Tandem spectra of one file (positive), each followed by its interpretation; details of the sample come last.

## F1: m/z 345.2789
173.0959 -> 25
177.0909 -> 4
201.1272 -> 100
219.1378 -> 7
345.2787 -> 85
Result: The ion is C23H37O2+. Observed at 28.6 min.
Assigned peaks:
m/z 173.0959 C12H13O+
m/z 177.0909 C11H13O2+
m/z 201.1272 C14H17O+
m/z 219.1378 C14H19O2+
m/z 345.2787 precursor

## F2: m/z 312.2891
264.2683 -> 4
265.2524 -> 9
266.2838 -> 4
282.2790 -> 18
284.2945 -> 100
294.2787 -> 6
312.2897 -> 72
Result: The ion is C19H38NO2+. Observed at 27.8 min.
Assigned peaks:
m/z 265.2524 C18H33O+
m/z 266.2838 C18H36N+
m/z 282.2790 C18H36NO+
m/z 284.2945 C18H38NO+
m/z 294.2787 C19H36NO+
m/z 312.2897 precursor
Candidates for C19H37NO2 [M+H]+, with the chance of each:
N-formyloctadecanamide, CCCCCCCCCCCCCCCCCC(=O)NC=O, p=22%
other, p=78%

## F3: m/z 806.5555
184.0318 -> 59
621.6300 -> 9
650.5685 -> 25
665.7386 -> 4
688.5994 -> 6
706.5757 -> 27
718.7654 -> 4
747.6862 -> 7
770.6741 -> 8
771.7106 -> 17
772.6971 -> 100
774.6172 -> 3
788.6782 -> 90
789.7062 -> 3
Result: Unassigned. Observed at 27.7 min.

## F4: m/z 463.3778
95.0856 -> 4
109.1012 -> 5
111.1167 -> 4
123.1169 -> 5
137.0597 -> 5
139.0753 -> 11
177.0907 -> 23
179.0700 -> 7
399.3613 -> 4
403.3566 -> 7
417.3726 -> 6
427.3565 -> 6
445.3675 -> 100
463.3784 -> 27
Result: Likely formula C29H50O4 ([M+H]+, ion C29H51O4+). Observed at 28.2 min.
Assigned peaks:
m/z 109.1012 C8H13+
m/z 111.1167 C8H15+
m/z 123.1169 C9H15+
m/z 137.0597 C8H9O2+
m/z 139.0753 C8H11O2+
m/z 177.0907 C11H13O2+
m/z 179.0700 C10H11O3+
m/z 403.3566 C27H47O2+
m/z 417.3726 C28H49O2+
m/z 427.3565 C29H47O2+
m/z 445.3675 C29H49O3+
m/z 463.3784 precursor
Candidates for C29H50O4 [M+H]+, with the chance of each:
CC1=C(C)C(=O)C2(CCC(C)(O)CCCC(C)CCCC(C)CCCC(C)C)OC2(C)C1=O, p=12%
Alpha-Tocospiro A, CC(=O)C1(O)C(C)=C(C)C(=O)C12CCC(C)(CCCC(C)CCCC(C)CCCC(C)C)O2, p=11%
CC1=C(CCC(C)(O)CCCC(C)CCCC(C)CCCC(C)C)C(=O)C2(C)OC2(C)C1=O, p=11%
CC(=O)C12OC(C)(CCCC(C)CCCC(C)CCCC(C)C)CCC1(O)C(=O)C(C)=C2C, p=5%
CC1=C2CCC(C)(CCCC(C)CCCC(C)CCCC(C)C)OC23OC3(C)C(C)(O)C1=O, p=3%
other, p=58%

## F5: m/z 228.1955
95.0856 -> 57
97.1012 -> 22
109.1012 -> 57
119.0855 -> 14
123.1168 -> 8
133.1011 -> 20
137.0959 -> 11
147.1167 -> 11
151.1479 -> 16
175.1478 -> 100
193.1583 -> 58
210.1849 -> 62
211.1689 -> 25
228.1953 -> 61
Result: The ion is C13H26NO2+. Likely class: Fatty Acyls. Observed at 27.7 min.
Assigned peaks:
m/z 95.0856 C7H11+
m/z 97.1012 C7H13+
m/z 109.1012 C8H13+
m/z 119.0855 C9H11+
m/z 123.1168 C9H15+
m/z 133.1011 C10H13+
m/z 147.1167 C11H15+
m/z 151.1479 C11H19+
m/z 175.1478 C13H19+
m/z 193.1583 C13H21O+
m/z 210.1849 C13H24NO+
m/z 211.1689 C13H23O2+
m/z 228.1953 precursor

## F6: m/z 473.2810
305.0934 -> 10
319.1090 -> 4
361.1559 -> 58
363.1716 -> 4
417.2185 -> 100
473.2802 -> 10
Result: Likely formula C28H41O4P ([M+H]+, ion C28H42O4P+). Likely class: Organic phosphoric acids and derivatives. Observed at 28.4 min.
Assigned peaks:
m/z 305.0934 C16H18O4P+
m/z 319.1090 C17H20O4P+
m/z 361.1559 C20H26O4P+
m/z 363.1716 C20H28O4P+
m/z 417.2185 C24H34O4P+
m/z 473.2802 precursor
Candidates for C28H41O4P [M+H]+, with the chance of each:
CC(C)(C)c1cc2c(c(C(C)(C)C)c1)OP(=O)(O)Oc1c-2cc(C(C)(C)C)cc1C(C)(C)C, p=49%
CCCc1cc2c(c(C(C)(C)C)c1)OP(=O)(O)Oc1c(cc(CCC)cc1C(C)(C)C)CC2, p=3%
other, p=48%

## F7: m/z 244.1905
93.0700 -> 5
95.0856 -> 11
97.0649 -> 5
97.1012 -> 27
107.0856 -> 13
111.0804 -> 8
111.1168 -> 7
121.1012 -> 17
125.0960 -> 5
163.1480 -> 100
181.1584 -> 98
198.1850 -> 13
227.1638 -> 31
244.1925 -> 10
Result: The ion is C13H26NO3+. Observed at 27.8 min.
Assigned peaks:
m/z 93.0700 C7H9+
m/z 95.0856 C7H11+
m/z 97.0649 C6H9O+
m/z 97.1012 C7H13+
m/z 107.0856 C8H11+
m/z 111.0804 C7H11O+
m/z 111.1168 C8H15+
m/z 121.1012 C9H13+
m/z 125.0960 C8H13O+
m/z 163.1480 C12H19+
m/z 181.1584 C12H21O+
m/z 198.1850 C12H24NO+
m/z 227.1638 C13H23O3+
m/z 244.1925 precursor

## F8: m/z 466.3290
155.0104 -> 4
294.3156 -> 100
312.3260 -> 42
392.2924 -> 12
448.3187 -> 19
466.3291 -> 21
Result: Likely formula C23H48NO6P ([M+H]+, ion C23H49NO6P+). Likely class: Glycerophospholipids. Observed at 27.2 min.
Assigned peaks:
m/z 155.0104 C3H8O5P+
m/z 294.3156 C20H40N+
m/z 312.3260 C20H42NO+
m/z 392.2924 C20H43NO4P+
m/z 448.3187 C23H47NO5P+
m/z 466.3291 precursor

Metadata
Species: Mus musculus; MERS coronavirus
Instrument: LTQ Orbitrap Velos
Sample metadata: strain: C57BL/6J-hDPP4; treatment: icMERS-CoV MA1 infection, 5x10^6 pfu; dose: 5x10^6 pfu; material: lung; time: day 4; method: lipidomics LC-MS/MS positive mode, LTQ Orbitrap Velos, HSS T3
Data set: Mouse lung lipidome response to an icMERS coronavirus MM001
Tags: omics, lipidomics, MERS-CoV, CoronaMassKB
